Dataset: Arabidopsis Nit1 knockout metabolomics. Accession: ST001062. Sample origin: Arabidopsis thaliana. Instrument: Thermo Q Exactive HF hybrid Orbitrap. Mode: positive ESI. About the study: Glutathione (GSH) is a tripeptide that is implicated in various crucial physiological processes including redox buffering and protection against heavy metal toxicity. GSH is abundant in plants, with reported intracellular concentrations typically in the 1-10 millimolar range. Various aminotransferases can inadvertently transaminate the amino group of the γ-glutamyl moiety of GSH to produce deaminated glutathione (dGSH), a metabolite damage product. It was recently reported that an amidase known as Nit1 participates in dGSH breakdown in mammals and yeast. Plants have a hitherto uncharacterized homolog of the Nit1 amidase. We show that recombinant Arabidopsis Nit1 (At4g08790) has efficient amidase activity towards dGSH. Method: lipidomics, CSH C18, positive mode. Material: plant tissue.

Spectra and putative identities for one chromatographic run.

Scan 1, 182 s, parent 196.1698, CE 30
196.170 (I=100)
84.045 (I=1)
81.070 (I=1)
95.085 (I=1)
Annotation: Composition C12H22NO+; not identified further. Confidence 1.00.
Fragment ions: 81.070 = C6H9+; 84.045 = C4H6NO+; 95.085 = C7H11+; 196.170 = C12H22NO+ precursor

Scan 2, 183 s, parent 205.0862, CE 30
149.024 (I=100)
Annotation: Composition C12H13O3+; not identified further. Possibly formed in the source. Confidence 0.99.
Fragment ions: 149.024 = C8H5O3+

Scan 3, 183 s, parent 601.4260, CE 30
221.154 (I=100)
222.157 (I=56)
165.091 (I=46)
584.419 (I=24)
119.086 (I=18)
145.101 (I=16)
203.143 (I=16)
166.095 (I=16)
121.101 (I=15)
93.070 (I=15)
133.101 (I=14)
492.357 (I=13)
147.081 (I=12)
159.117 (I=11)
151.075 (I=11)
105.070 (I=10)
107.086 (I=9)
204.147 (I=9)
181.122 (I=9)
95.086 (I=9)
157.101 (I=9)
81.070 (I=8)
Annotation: Composition C40H57O4+; not identified further. Confidence 1.00.
Fragment ions: 81.070 = C6H9+; 93.070 = C7H9+; 95.086 = C7H11+; 105.070 = C8H9+; 107.086 = C8H11+; 119.086 = C9H11+; 121.101 = C9H13+; 133.101 = C10H13+; 145.101 = C11H13+; 147.081 = C10H11O+; 151.075 = C9H11O2+; 157.101 = C12H13+; 159.117 = C12H15+; 165.091 = C10H13O2+; 181.122 = C11H17O2+; 203.143 = C14H19O+; 221.154 = C14H21O2+

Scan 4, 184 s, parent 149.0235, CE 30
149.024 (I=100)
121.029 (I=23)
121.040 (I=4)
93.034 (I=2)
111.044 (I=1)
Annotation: Composition C8H5O3+; not identified further. Confidence 1.00.
Fragment ions: 93.034 = C6H5O+; 121.029 = C7H5O2+; 149.024 = C8H5O3+ precursor

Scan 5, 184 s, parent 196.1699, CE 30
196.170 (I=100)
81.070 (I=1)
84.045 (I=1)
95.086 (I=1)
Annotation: Composition C12H22NO+; not identified further. Confidence 1.00.
Fragment ions: 81.070 = C6H9+; 84.045 = C4H6NO+; 95.086 = C7H11+; 196.170 = C12H22NO+ precursor

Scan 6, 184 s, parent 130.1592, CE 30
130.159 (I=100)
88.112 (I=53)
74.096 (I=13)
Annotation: Composition C8H20N+; not identified further. Confidence 1.00.
Fragment ions: 74.096 = C4H12N+; 88.112 = C5H14N+; 130.159 = C8H20N+ precursor

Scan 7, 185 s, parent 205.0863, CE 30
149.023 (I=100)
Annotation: Composition C12H13O3+; not identified further. Possibly formed in the source. Confidence 0.96.
Fragment ions: 149.023 = C8H5O3+

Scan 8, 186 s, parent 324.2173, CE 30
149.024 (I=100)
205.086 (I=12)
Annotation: Composition C18H30NO4+; not identified further. Likely class: Benzene and substituted derivatives. Confidence 0.92.
Fragment ions: 149.024 = C8H5O3+

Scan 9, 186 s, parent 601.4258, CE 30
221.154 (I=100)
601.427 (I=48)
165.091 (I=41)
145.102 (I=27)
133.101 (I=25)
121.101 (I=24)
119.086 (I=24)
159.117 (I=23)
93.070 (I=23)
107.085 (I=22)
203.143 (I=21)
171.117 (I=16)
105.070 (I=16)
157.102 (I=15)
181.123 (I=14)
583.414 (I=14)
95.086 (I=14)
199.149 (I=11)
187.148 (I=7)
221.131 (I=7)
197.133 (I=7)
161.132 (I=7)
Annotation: Composition C40H57O4+; not identified further. Confidence 0.98.
Fragment ions: 93.070 = C7H9+; 95.086 = C7H11+; 105.070 = C8H9+; 107.085 = C8H11+; 119.086 = C9H11+; 121.101 = C9H13+; 133.101 = C10H13+; 145.102 = C11H13+; 157.102 = C12H13+; 159.117 = C12H15+; 161.132 = C12H17+; 165.091 = C10H13O2+; 171.117 = C13H15+; 181.123 = C11H17O2+; 187.148 = C14H19+; 197.133 = C15H17+; 199.149 = C15H19+; 203.143 = C14H19O+; 221.154 = C14H21O2+; 583.414 = C40H55O3+; 601.427 = C40H57O4+ precursor

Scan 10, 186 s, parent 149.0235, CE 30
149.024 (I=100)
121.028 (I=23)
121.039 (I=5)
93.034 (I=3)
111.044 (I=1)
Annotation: Composition C8H5O3+; not identified further. Confidence 1.00.
Fragment ions: 93.034 = C6H5O+; 121.028 = C7H5O2+; 149.024 = C8H5O3+ precursor

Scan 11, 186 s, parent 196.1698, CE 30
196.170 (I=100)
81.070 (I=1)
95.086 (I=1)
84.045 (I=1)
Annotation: Composition C12H22NO+; not identified further. Confidence 1.00.
Fragment ions: 81.070 = C6H9+; 84.045 = C4H6NO+; 95.086 = C7H11+; 196.170 = C12H22NO+ precursor

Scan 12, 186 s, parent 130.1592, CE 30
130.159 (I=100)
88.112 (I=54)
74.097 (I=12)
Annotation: Composition C8H20N+; not identified further. Confidence 1.00.
Fragment ions: 74.097 = C4H12N+; 88.112 = C5H14N+; 130.159 = C8H20N+ precursor

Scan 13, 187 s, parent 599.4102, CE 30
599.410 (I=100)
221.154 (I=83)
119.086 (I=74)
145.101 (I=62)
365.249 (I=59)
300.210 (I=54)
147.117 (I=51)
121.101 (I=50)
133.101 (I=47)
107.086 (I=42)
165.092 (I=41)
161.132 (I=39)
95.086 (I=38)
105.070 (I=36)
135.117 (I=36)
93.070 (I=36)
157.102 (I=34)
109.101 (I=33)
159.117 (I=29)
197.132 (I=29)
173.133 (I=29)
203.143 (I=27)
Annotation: Composition C40H55O4+; not identified further. Confidence 0.95.
Fragment ions: 93.070 = C7H9+; 95.086 = C7H11+; 105.070 = C8H9+; 107.086 = C8H11+; 109.101 = C8H13+; 119.086 = C9H11+; 121.101 = C9H13+; 133.101 = C10H13+; 135.117 = C10H15+; 145.101 = C11H13+; 147.117 = C11H15+; 157.102 = C12H13+; 159.117 = C12H15+; 161.132 = C12H17+; 165.092 = C10H13O2+; 173.133 = C13H17+; 197.132 = C15H17+; 203.143 = C14H19O+; 221.154 = C14H21O2+; 300.210 = C20H28O2+•; 365.249 = C25H33O2+; 599.410 = C40H55O4+ precursor

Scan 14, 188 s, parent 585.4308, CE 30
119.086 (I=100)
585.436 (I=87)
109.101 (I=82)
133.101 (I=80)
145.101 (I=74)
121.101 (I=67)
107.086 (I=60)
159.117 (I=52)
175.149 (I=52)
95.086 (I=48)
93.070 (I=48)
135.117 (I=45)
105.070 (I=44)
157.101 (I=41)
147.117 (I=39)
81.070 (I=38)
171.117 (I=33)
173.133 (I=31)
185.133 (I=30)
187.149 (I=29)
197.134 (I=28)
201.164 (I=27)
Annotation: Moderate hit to Antheraxanthin, CC(C=CC=C(C)C=CC1=C(C)CC(O)CC1(C)C)=CC=CC=C(C)C=CC=C(C)C=CC12OC1(C)CC(O)CC2(C)C; C40H56O3 as [M+H]+. The formula is firmer than the structure.
Fragment ions: 93.070 = C7H9+; 95.086 = C7H11+; 105.070 = C8H9+; 107.086 = C8H11+; 109.101 = C8H13+; 119.086 = C9H11+; 121.101 = C9H13+; 133.101 = C10H13+; 135.117 = C10H15+; 145.101 = C11H13+; 147.117 = C11H15+; 157.101 = C12H13+; 159.117 = C12H15+; 171.117 = C13H15+; 173.133 = C13H17+; 175.149 = C13H19+; 185.133 = C14H17+; 187.149 = C14H19+; 197.134 = C15H17+; 201.164 = C15H21+; 585.436 = C40H57O3+ precursor

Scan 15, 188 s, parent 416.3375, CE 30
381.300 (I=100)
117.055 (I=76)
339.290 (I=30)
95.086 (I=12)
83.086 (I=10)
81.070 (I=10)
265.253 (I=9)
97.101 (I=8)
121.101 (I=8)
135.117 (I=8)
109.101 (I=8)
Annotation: Composition C23H46NO5+; not identified further. Likely class: Glycerolipids. Confidence 1.00.
Fragment ions: 81.070 = C6H9+; 83.086 = C6H11+; 95.086 = C7H11+; 97.101 = C7H13+; 109.101 = C8H13+; 117.055 = C5H9O3+; 121.101 = C9H13+; 135.117 = C10H15+; 265.253 = C18H33O+; 339.290 = C21H39O3+; 381.300 = C23H41O4+

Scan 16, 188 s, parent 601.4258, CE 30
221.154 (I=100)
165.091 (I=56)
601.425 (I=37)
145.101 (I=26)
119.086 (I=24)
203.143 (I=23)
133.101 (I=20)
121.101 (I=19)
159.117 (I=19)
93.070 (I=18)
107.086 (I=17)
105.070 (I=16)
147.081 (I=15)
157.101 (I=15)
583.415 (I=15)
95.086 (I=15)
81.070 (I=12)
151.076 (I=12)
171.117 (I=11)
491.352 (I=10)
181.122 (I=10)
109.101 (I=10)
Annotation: Composition C40H57O4+; not identified further. Confidence 1.00.
Fragment ions: 81.070 = C6H9+; 93.070 = C7H9+; 95.086 = C7H11+; 105.070 = C8H9+; 107.086 = C8H11+; 109.101 = C8H13+; 119.086 = C9H11+; 121.101 = C9H13+; 133.101 = C10H13+; 145.101 = C11H13+; 147.081 = C10H11O+; 151.076 = C9H11O2+; 157.101 = C12H13+; 159.117 = C12H15+; 165.091 = C10H13O2+; 171.117 = C13H15+; 181.122 = C11H17O2+; 203.143 = C14H19O+; 221.154 = C14H21O2+; 491.352 = C33H47O3+; 583.415 = C40H55O3+; 601.425 = C40H57O4+ precursor

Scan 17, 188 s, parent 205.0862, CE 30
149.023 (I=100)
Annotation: Composition C12H13O3+; not identified further. Confidence 0.97.
Fragment ions: 149.023 = C8H5O3+

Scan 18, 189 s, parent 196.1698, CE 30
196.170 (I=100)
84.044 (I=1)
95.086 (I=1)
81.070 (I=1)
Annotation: Composition C12H22NO+; not identified further. Confidence 1.00.
Fragment ions: 81.070 = C6H9+; 84.044 = C4H6NO+; 95.086 = C7H11+; 196.170 = C12H22NO+ precursor

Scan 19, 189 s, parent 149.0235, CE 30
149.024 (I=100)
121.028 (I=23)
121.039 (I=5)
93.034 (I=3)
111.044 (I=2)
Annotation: Composition C8H5O3+; not identified further. Confidence 1.00.
Fragment ions: 93.034 = C6H5O+; 121.028 = C7H5O2+; 149.024 = C8H5O3+ precursor

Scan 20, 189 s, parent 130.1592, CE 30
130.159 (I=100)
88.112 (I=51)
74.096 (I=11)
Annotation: Composition C8H20N+; not identified further. Confidence 1.00.
Fragment ions: 74.096 = C4H12N+; 88.112 = C5H14N+; 130.159 = C8H20N+ precursor

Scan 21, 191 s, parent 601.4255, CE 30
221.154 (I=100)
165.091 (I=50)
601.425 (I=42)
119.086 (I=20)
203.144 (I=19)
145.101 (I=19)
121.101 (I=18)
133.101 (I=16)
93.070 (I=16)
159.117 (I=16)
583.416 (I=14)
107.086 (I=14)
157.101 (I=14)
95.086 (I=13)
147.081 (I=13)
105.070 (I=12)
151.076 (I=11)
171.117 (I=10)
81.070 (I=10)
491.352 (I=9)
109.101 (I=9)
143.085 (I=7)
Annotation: Composition C40H57O4+; not identified further. Likely class: Prenol lipids. Confidence 1.00.
Fragment ions: 81.070 = C6H9+; 93.070 = C7H9+; 95.086 = C7H11+; 105.070 = C8H9+; 107.086 = C8H11+; 109.101 = C8H13+; 119.086 = C9H11+; 121.101 = C9H13+; 133.101 = C10H13+; 143.085 = C11H11+; 145.101 = C11H13+; 147.081 = C10H11O+; 151.076 = C9H11O2+; 157.101 = C12H13+; 159.117 = C12H15+; 165.091 = C10H13O2+; 171.117 = C13H15+; 203.144 = C14H19O+; 221.154 = C14H21O2+; 491.352 = C33H47O3+; 583.416 = C40H55O3+; 601.425 = C40H57O4+ precursor

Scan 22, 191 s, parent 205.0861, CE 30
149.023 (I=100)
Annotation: Composition C12H13O3+; not identified further. Confidence 0.96.
Fragment ions: 149.023 = C8H5O3+

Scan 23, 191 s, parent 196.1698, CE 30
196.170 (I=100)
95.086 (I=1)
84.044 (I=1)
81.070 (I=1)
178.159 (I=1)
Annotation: Composition C12H22NO+; not identified further. Confidence 0.99.
Fragment ions: 81.070 = C6H9+; 84.044 = C4H6NO+; 95.086 = C7H11+; 178.159 = C12H20N+; 196.170 = C12H22NO+ precursor

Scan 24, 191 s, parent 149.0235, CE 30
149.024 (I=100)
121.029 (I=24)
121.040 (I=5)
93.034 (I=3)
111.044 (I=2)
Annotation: Composition C8H5O3+; not identified further. Confidence 1.00.
Fragment ions: 93.034 = C6H5O+; 121.029 = C7H5O2+; 149.024 = C8H5O3+ precursor

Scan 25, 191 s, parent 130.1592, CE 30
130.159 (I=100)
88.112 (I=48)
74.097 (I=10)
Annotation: Composition C8H20N+; not identified further. Likely class: Organonitrogen compounds. Confidence 1.00.
Fragment ions: 74.097 = C4H12N+; 88.112 = C5H14N+; 130.159 = C8H20N+ precursor
